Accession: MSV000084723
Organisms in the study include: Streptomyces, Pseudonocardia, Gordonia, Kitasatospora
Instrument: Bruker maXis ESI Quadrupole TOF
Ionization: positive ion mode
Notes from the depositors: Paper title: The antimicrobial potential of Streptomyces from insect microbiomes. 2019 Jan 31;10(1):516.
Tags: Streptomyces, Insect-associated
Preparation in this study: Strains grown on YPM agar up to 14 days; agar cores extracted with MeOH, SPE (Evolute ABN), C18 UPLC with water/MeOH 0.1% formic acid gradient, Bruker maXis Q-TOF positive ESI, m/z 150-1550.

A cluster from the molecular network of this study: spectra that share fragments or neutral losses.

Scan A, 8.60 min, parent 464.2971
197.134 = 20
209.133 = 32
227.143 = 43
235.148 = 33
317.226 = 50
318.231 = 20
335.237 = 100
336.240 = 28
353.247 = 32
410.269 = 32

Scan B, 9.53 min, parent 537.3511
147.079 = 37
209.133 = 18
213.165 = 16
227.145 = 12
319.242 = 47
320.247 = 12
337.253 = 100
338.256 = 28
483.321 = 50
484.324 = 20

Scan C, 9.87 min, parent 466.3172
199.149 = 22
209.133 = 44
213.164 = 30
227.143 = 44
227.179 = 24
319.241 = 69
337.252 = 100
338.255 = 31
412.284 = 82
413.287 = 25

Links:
C to B: +71.034, +C3H5NO
A to C: +2.020, +H2

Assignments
B: Tentative: Gln-CA (C29H48N2O7, [M+H]+), CC(CCC(=O)NC(CCC(N)=O)C(=O)O)C1CCC2C3C(O)CC4CC(O)CCC4(C)C3CC(O)C12C, or a close isomer.
C: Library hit: glycocholic acid; C26H43NO6; [M+H]+; CC(CCC(=O)NCC(=O)O)C1CCC2C3C(O)CC4CC(O)CCC4(C)C3CC(O)C12C.
A: Likely formula C26H41NO6 ([M+H]+, ion C26H42NO6+).
